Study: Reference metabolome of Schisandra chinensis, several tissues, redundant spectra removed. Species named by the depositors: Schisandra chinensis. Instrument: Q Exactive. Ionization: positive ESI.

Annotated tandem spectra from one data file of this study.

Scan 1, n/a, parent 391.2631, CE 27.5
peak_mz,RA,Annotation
391.2644,100,C27H35O2+ (precursor)
251.1795,98,C19H23+
197.1325,74,C15H17+
209.1325,58,C16H17+
145.1013,51,C11H13+
211.1481,48,C16H19+
95.0861,41,C7H11+
223.1481,38,C17H19+
195.1170,29,C15H15+
93.0704,28,C7H9+
183.1170,27,C14H15+
235.1482,23,C18H19+
185.1325,23,C14H17+
67.0551,22,C5H7+
181.1012,21,C14H13+
237.1635,21,C18H21+
105.0703,20,C8H9+
207.1175,19,C16H15+
Annotation: Best ion formula, uncertain: C27H35O2+.

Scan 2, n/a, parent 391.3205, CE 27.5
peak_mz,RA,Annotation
127.0391,100,C6H7O3+
109.0288,47,C6H5O2+
69.0707,37,C5H9+
83.0862,25,C6H11+
55.0551,22,C4H7+
183.1018,16,C10H15O3+
57.0708,14,C4H9+
81.0342,14,C5H5O+
97.1017,14,C7H13+
55.0187,14,C3H3O+
71.0864,11,C5H11+
115.0392,9,C5H7O3+
391.3213,9,C25H43O3+ (precursor)
109.1015,7,C8H13+
253.1797,7,C15H25O3+
53.0395,6,C4H5+
111.1172,6,C8H15+
141.0546,6,C7H9O3+
Annotation: The ion is C25H43O3+.

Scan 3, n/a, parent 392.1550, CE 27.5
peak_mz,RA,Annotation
213.0760,100,C10H13O5+
213.1118,90,C11H17O4+
181.0495,70,C9H9O4+
149.0962,46,C10H13O+
154.0625,41,C8H10O3+•
93.0705,24,C7H9+
195.1018,21,C11H15O3+
151.0390,18,C8H7O3+
107.0860,18,C8H11+
177.0914,18,C11H13O2+
85.0290,16,C4H5O2+
121.1014,14,C9H13+
137.0599,14,C8H9O2+
109.0652,12,C7H9O+
81.0705,11,C6H9+
91.0551,11,C7H7+
216.0889,10,
131.0858,10,C10H11+
Annotation: The ion is C16H26NO10+.

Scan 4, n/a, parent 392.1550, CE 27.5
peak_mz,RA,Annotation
213.0760,100,C10H13O5+
213.1118,90,C11H17O4+
181.0495,70,C9H9O4+
149.0962,46,C10H13O+
154.0625,41,C8H10O3+•
93.0705,24,C7H9+
195.1018,21,C11H15O3+
151.0390,18,C8H7O3+
107.0860,18,C8H11+
177.0914,18,C11H13O2+
85.0290,16,C4H5O2+
121.1014,14,C9H13+
137.0599,14,C8H9O2+
109.0652,12,C7H9O+
81.0705,11,C6H9+
91.0551,11,C7H7+
216.0889,10,
131.0858,10,C10H11+
Annotation: The ion is C16H26NO10+.

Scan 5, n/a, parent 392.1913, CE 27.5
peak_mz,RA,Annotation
213.1122,100,C11H17O4+
167.0704,100,C9H11O3+
107.0496,42,C7H7O+
163.0755,37,C10H11O2+
195.1017,35,C11H15O3+
135.0805,13,C9H11O+
85.0290,11,C4H5O2+
155.1066,7,C9H15O2+
214.1160,6,
156.1101,6,
151.0387,5,C8H7O3+
95.0862,5,C7H11+
212.1731,5,
105.0706,5,C8H9+
107.0860,5,C8H11+
79.0551,5,C6H7+
168.0736,4,
103.0548,4,C8H7+
Annotation: Likely formula C17H26O9 ([M+NH4]+, ion C17H30NO9+). Class: Organooxygen compounds.
Chance of each structure for C17H26O9 [M+NH4]+: Dihydrosyringin, COc1cc(CCCO)cc(OC)c1OC1OC(CO)C(O)C(O)C1O 0.47; other 0.53

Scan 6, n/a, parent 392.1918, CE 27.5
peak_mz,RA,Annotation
167.0705,100,C9H11O3+
213.1123,90,C11H17O4+
107.0496,50,C7H7O+
163.0755,38,C10H11O2+
195.1017,32,C11H15O3+
392.1901,18,C17H30NO9+ (precursor)
135.0807,16,C9H11O+
85.0290,13,C4H5O2+
137.0598,9,C8H9O2+
69.0344,7,C4H5O+
214.1164,6,
149.0602,6,C9H9O2+
91.0549,6,C7H7+
105.0704,6,C8H9+
168.0750,6,
147.0440,5,C9H7O2+
103.0551,5,C8H7+
79.0551,5,C6H7+
Annotation: Likely formula C17H26O9 ([M+NH4]+, ion C17H30NO9+). Class: Organooxygen compounds.
Chance of each structure for C17H26O9 [M+NH4]+: Dihydrosyringin, COc1cc(CCCO)cc(OC)c1OC1OC(CO)C(O)C(O)C1O 0.47; other 0.53

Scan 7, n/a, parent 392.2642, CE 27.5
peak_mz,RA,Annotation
137.0962,100,C9H13O+
193.1591,93,C13H21O+
95.0860,59,C7H11+
109.1016,46,C8H13+
175.1480,41,C13H19+
81.0706,41,C6H9+
93.0704,35,C7H9+
107.0860,33,C8H11+
133.1012,31,C10H13+
67.0551,31,C5H7+
119.0859,29,C9H11+
83.0499,27,C5H7O+
75.0448,27,C3H7O2+
135.0803,21,C9H11O+
105.0701,21,C8H9+
135.1171,20,C10H15+
177.0911,20,C11H13O2+
121.1012,20,C9H13+
Annotation: The ion is C19H38NO7+.

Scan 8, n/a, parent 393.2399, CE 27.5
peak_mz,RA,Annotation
155.0104,100,C3H8O5P+
98.9846,62,H4O4P+
95.0861,41,C7H11+
393.2405,41,C19H38O6P+ (precursor)
57.0708,35,C4H9+
71.0863,28,C5H11+
375.2310,23,C19H36O5P+ (loss of H2O)
81.0706,21,C6H9+
67.0551,20,C5H7+
85.1018,16,C6H13+
93.0704,15,C7H9+
199.1116,14,C14H15O+
109.1015,14,C8H13+
157.1013,12,C12H13+
119.0859,12,C9H11+
83.0862,12,C6H11+
105.0703,11,C8H9+
209.1327,11,C16H17+
Annotation: The ion is C19H38O6P+. Class: Glycerophospholipids.
Chance of each structure for C19H37O6P [M+H]+: CPA(16:0/0:0), CCCCCCCCCCCCCCCC(=O)OCC1COP(=O)(O)O1 0.30; other 0.70

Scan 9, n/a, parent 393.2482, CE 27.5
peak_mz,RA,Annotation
177.1639,100,C13H21+
123.1171,75,C9H15+
121.1017,52,C9H13+
81.0706,44,C6H9+
95.0861,43,C7H11+
107.0860,36,C8H11+
195.1743,31,C13H23O+
109.1015,25,C8H13+
85.0291,23,C4H5O2+
93.0707,22,C7H9+
69.0708,21,C5H9+
216.0874,20,
135.1170,20,C10H15+
137.1324,16,C10H17+
83.0862,12,C6H11+
300.1084,12,
151.0393,12,C8H7O3+
55.0551,12,C4H7+
Annotation: Likely formula C19H36O8 ([M+H]+, ion C19H37O8+). Class: Prenol lipids.

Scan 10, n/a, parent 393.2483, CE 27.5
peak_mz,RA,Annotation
151.0392,100,C8H7O3+
177.1640,86,C13H21+
69.0548,74,
95.0860,66,C7H11+
197.0817,54,C10H13O4+
195.1746,51,C13H23O+
81.0705,47,C6H9+
121.1013,45,C9H13+
93.0706,44,C7H9+
69.0506,42,
107.0859,40,C8H11+
125.0604,36,C7H9O2+
109.1017,35,C8H13+
85.0654,34,C5H9O+
73.0290,27,C3H5O2+
259.0825,27,
83.0861,23,C6H11+
105.0704,20,C8H9+
Annotation: Likely formula C19H36O8 ([M+H]+, ion C19H37O8+).

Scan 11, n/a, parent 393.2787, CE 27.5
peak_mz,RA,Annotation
393.2789,100,C27H37O2+ (precursor)
253.1951,44,C19H25+
197.1326,34,C15H17+
95.0861,23,C7H11+
169.1013,22,C13H13+
157.1013,21,C12H13+
143.0856,21,C11H11+
155.0856,18,C12H11+
183.1169,17,C14H15+
145.1014,16,C11H13+
199.1482,16,C15H19+
105.0704,16,C8H9+
131.0857,15,C10H11+
93.0704,14,C7H9+
171.1169,14,C13H15+
159.1169,13,C12H15+
211.1482,13,C16H19+
119.0858,12,C9H11+
Annotation: The ion is C27H37O2+.

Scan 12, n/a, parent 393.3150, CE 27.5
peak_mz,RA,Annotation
393.3149,100,C28H41O+ (precursor)
268.1828,59,C19H24O+•
69.0707,48,C5H9+
57.0708,14,C4H9+
95.0861,12,C7H11+
83.0861,12,C6H11+
269.1855,11,
253.1586,10,C18H21O+
55.0551,9,C4H7+
67.0550,9,C5H7+
171.1161,8,
81.0705,8,C6H9+
209.1314,7,
267.1743,7,C19H23O+
97.0653,7,C6H9O+
89.0600,6,
349.0754,6,
195.1198,6,
Annotation: The ion is C28H41O+. Class: Steroids and steroid derivatives.
Chance of each structure for C28H40O [M+H]+: CC(C)C(C)C=CC(C)C1CC=C2C3=C(CCC21C)C1(C)CCC(=O)C=C1CC3 (in silico) 0.10; other 0.90

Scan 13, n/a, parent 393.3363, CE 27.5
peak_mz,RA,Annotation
127.0392,100,C6H7O3+
109.0288,27,C6H5O2+
57.0708,20,C4H9+
71.0863,18,C5H11+
393.3364,18,C25H45O3+ (precursor)
81.0343,13,C5H5O+
85.1018,12,C6H13+
55.0188,12,C3H3O+
183.1016,10,C10H15O3+
253.1796,9,C15H25O3+
281.2108,9,C17H29O3+
239.1642,9,C14H23O3+
115.0393,8,C5H7O3+
267.1953,8,C16H27O3+
197.1171,8,C11H17O3+
211.1331,8,C12H19O3+
225.1488,6,C13H21O3+
69.0707,6,C5H9+
Annotation: The ion is C25H45O3+.

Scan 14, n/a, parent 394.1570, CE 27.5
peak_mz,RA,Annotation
125.0154,100,C7H6Cl+
167.0623,43,C10H12Cl+
183.0805,15,C13H11O+
228.1019,6,C14H14NO2+
139.0309,5,C8H8Cl+
211.0754,3,
126.0188,3,
Annotation: The ion is C24H25ClNO2+.

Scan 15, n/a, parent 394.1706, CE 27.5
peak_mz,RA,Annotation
232.1180,100,C10H18NO5+
124.0759,78,C7H10NO+
142.0863,34,C7H12NO2+
85.0291,28,C4H5O2+
394.1700,13,C16H28NO10+ (precursor)
97.0289,11,C5H5O2+
69.0343,11,C4H5O+
61.0293,7,C2H5O2+
214.1075,5,C10H16NO4+
233.1212,5,
166.0862,5,C9H12NO2+
196.0973,5,C10H14NO3+
215.0917,4,C10H15O5+
155.0701,4,C8H11O3+
127.0392,4,C6H7O3+
81.0342,4,
57.0343,4,
82.0294,4,
Annotation: Likely formula C16H27NO10 ([M+H]+, ion C16H28NO10+). Class: Organooxygen compounds.
Chance of each structure for C16H27NO10 [M+H]+: CC(C)C(C#N)OC1OC(COC2OCC(O)(CO)C2O)C(O)C(O)C1O 0.27; other 0.73

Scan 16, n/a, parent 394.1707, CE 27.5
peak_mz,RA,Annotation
232.1180,100,C10H18NO5+
124.0759,77,C7H10NO+
142.0863,32,C7H12NO2+
85.0290,27,C4H5O2+
69.0343,14,C4H5O+
394.1706,13,C16H28NO10+ (precursor)
97.0289,12,C5H5O2+
155.0704,9,C8H11O3+
215.0915,9,C10H15O5+
61.0293,7,C2H5O2+
233.1212,5,
166.0865,5,C9H12NO2+
214.1072,5,C10H16NO4+
196.0967,5,C10H14NO3+
197.0806,4,C10H13O4+
81.0342,4,C5H5O+
57.0344,4,
82.0294,4,
Annotation: Likely formula C16H27NO10 ([M+H]+, ion C16H28NO10+). Class: Organooxygen compounds.
Chance of each structure for C16H27NO10 [M+H]+: CC(C)C(C#N)OC1OC(COC2OCC(O)(CO)C2O)C(O)C(O)C1O 0.27; other 0.73

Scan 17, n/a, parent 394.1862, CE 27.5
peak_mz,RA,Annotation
137.0598,100,C8H9O2+
122.0365,4,
138.0633,4,
181.0862,3,
Annotation: Likely formula C20H24O7 ([M+NH4]+, ion C20H28NO7+).

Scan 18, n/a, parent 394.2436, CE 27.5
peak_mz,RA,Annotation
215.1644,100,C12H23O3+
137.1327,90,C10H17+
81.0706,55,C6H9+
95.0861,40,C7H11+
69.0591,36,
67.0551,27,C5H7+
179.1429,21,C12H19O+
135.1169,15,C10H15+
105.0705,12,C8H9+
55.0552,12,C4H7+
161.1330,12,C12H17+
69.0707,11,C5H9+
197.1538,10,C12H21O2+
93.0706,9,C7H9+
119.0862,8,C9H11+
216.1679,7,
91.0550,7,C7H7+
85.0290,6,C4H5O2+
Annotation: Likely formula C18H32O8 ([M+NH4]+, ion C18H36NO8+).

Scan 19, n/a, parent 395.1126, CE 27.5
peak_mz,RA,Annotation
395.1125,100,C22H19O7+ (precursor)
269.0444,70,C15H9O5+
312.0626,40,C17H12O6+•
367.1176,33,C21H19O6+ (loss of CO)
335.0910,31,C20H15O5+ (loss of C2H4O2)
364.0939,24,C21H16O6+•
321.0750,23,
297.0398,21,C16H9O6+ (loss of C6H10O)
377.1016,21,C22H17O6+ (loss of H2O)
365.1024,20,C21H17O6+ (loss of CH2O)
320.0680,19,C19H12O5+•
363.0862,19,C21H15O6+ (loss of CH4O)
305.0809,17,C19H13O4+ (loss of C3H6O3)
349.0706,17,C20H13O6+ (loss of C2H6O)
291.0650,17,C18H11O4+
263.0701,16,C17H11O3+
351.0861,15,C20H15O6+ (loss of C2H4O)
337.1071,15,C20H17O5+ (loss of C2H2O2)
Annotation: The ion is C22H19O7+.

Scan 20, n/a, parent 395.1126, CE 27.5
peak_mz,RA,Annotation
325.0709,100,C18H13O6+ (loss of C4H6O)
395.1125,54,C22H19O7+ (precursor)
310.0473,49,C17H10O6+•
321.0754,47,C19H13O5+ (loss of C3H6O2)
335.0906,47,
267.0288,43,
333.0756,42,C20H13O5+ (loss of C2H6O2)
277.0858,42,C18H13O3+
263.0705,41,C17H11O3+
305.0808,39,C19H13O4+ (loss of C3H6O3)
307.0966,38,C19H15O4+ (loss of C3H4O3)
292.0724,37,
293.0802,37,
279.0649,34,C17H11O4+
363.0861,31,C21H15O6+ (loss of CH4O)
303.0650,30,C19H11O4+ (loss of C3H8O3)
249.0548,29,C16H9O3+
291.0650,29,C18H11O4+
Annotation: The ion is C22H19O7+.

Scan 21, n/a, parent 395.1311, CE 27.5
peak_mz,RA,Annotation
395.1310,100,C17H24NaO9+ (precursor)
232.0704,12,C11H13NaO4+•
233.0783,11,C11H14NaO4+
185.0420,6,C6H10NaO5+
123.0442,3,
245.0453,2,
364.1121,2,
243.0295,2,
217.0477,2,C10H10NaO4+
135.0807,1,
147.0443,1,
199.0968,1,
91.0548,1,
153.0910,1,
215.0335,1,
365.1211,1,C16H22NaO8+ (loss of CH2O)
163.0755,1,
203.0525,1,
Annotation: [M+Na]+ of C17H24O9. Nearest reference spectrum Syringin, COc1cc(C=CCO)cc(OC)c1OC1OC(CO)C(O)C(O)C1O; the fit is partial, so an isomer is as likely.

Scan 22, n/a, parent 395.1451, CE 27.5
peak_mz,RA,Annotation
395.1449,100,C18H23N2O8+ (precursor)
271.1079,32,C15H15N2O3+
377.1345,23,C18H21N2O7+ (loss of H2O)
359.1241,13,C18H19N2O6+ (loss of 2 H2O)
215.1180,9,C13H15N2O+
243.1129,9,C14H15N2O2+
341.1136,8,C18H17N2O5+ (loss of 3 H2O)
285.1227,7,
313.1184,7,C17H17N2O4+ (loss of CH6O4)
213.1025,7,C13H13N2O+
297.1239,6,C17H17N2O3+ (loss of CH6O5)
315.1344,6,C17H19N2O4+ (loss of CH4O4)
242.1049,6,C14H14N2O2+•
257.0928,6,C14H13N2O3+
225.1023,5,C14H13N2O+
253.0970,5,C15H13N2O2+
239.0810,5,
259.1080,4,C14H15N2O3+
Annotation: Likely formula C18H22N2O8 ([M+H]+, ion C18H23N2O8+).

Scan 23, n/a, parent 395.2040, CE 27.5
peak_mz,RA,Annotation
395.2038,100,C19H32NaO7+ (precursor)
203.0526,11,C6H12NaO6+
99.0809,6,C6H11O+
119.0859,3,C9H11+
105.0704,2,C8H9+
215.1421,2,
109.1016,2,C8H13+
233.1532,2,C15H21O2+
145.1012,2,C11H13+
93.0705,2,C7H9+
95.0859,2,C7H11+
81.0707,2,C6H9+
67.0549,1,C5H7+
107.0861,1,C8H11+
131.0856,1,C10H11+
133.1015,1,C10H13+
85.0654,1,C5H9O+
91.0547,1,C7H7+
Annotation: Likely formula C19H32O7 ([M+Na]+, ion C19H32NaO7+).

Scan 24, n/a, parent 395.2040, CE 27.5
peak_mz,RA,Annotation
395.2038,100,C19H32NaO7+ (precursor)
203.0526,11,C6H12NaO6+
99.0809,6,C6H11O+
119.0859,3,C9H11+
105.0704,2,C8H9+
215.1421,2,
109.1016,2,C8H13+
233.1532,2,C15H21O2+
145.1012,2,C11H13+
93.0705,2,C7H9+
95.0859,2,C7H11+
81.0707,2,C6H9+
67.0549,1,C5H7+
107.0861,1,C8H11+
131.0856,1,C10H11+
133.1015,1,C10H13+
85.0654,1,C5H9O+
91.0547,1,C7H7+
Annotation: Likely formula C19H32O7 ([M+Na]+, ion C19H32NaO7+).

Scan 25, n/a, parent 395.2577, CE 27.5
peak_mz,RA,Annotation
395.2575,100,C26H35O3+ (precursor)
95.0860,27,C7H11+
255.1741,21,C18H23O+
171.1167,20,C13H15+
157.1012,20,C12H13+
145.1012,19,C11H13+
143.0856,18,C11H11+
105.0702,18,C8H9+
119.0858,17,C9H11+
93.0704,17,C7H9+
81.0705,16,C6H9+
131.0856,16,C10H11+
377.2472,16,C26H33O2+ (loss of H2O)
199.1118,15,C14H15O+
107.0858,13,C8H11+
169.1013,13,C13H13+
67.0550,13,C5H7+
211.1481,13,C16H19+
Annotation: The ion is C26H35O3+.

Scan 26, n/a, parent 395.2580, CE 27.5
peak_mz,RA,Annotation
395.2576,100,C26H35O3+ (precursor)
95.0861,26,C7H11+
255.1744,24,C18H23O+
143.0857,19,C11H11+
157.1013,18,C12H13+
145.1012,18,C11H13+
93.0704,18,C7H9+
81.0706,17,C6H9+
105.0703,17,C8H9+
199.1118,17,C14H15O+
171.1167,16,C13H15+
377.2469,16,
119.0859,15,C9H11+
131.0856,15,C10H11+
159.1169,14,C12H15+
91.0547,14,C7H7+
169.1013,13,C13H13+
237.1636,13,C18H21+
Annotation: The ion is C26H35O3+.

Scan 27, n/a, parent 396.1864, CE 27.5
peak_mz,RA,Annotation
199.0963,100,C10H15O4+
135.0805,60,C9H11O+
163.0753,53,C10H11O2+
107.0859,36,C8H11+
181.0858,24,C10H13O3+
153.0908,21,C9H13O2+
141.0544,17,
109.1015,15,
91.0548,12,C7H7+
79.0550,10,C6H7+
137.0961,7,C9H13O+
69.0343,6,
85.0291,6,
97.0655,6,C6H9O+
67.0551,5,C5H7+
217.1069,5,C10H17O5+
95.0495,5,C6H7O+
125.0601,5,C7H9O2+
Annotation: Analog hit: Deoxyloganic acid (Not validated) | CC1CCC2C(C(=O)O)=COC(OC3OC(CO)C(O)C(O)C3O)C12 | [M+NH4]+ | delta +18.0106 | +H2O. That gives C16H30NO10+. The formula is firmer than the structure.

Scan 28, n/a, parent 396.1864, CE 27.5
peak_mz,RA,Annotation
143.0703,100,C7H11O3+
125.0599,69,C7H9O2+
217.1071,30,C10H17O5+
199.0966,17,C10H15O4+
97.0653,14,C6H9O+
69.0343,13,C4H5O+
83.0498,12,C5H7O+
69.0707,12,C5H9+
144.0737,3,
85.0291,3,
57.0343,2,
Annotation: Likely formula C16H26O10 ([M+NH4]+, ion C16H30NO10+).

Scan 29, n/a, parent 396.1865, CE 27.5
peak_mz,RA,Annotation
199.0966,100,C10H15O4+
135.0806,58,C9H11O+
163.0753,58,C10H11O2+
107.0859,37,C8H11+
109.1016,24,
153.0910,23,C9H13O2+
181.0859,23,C10H13O3+
137.0963,12,C9H13O+
97.0652,9,C6H9O+
85.0290,8,
125.0597,8,C7H9O2+
69.0706,7,
67.0551,6,C5H7+
200.1005,6,
91.0550,6,C7H7+
125.0962,6,C8H13O+
79.0550,5,C6H7+
217.1070,5,C10H17O5+
Annotation: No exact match. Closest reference: Deoxyloganic acid (Not validated), CC1CCC2C(C(=O)O)=COC(OC3OC(CO)C(O)C(O)C3O)C12 ([M+NH4]+ 378.1759), shifted by +18.0106 (+H2O). Ion formula C16H30NO10+. The scaffold is a hypothesis.
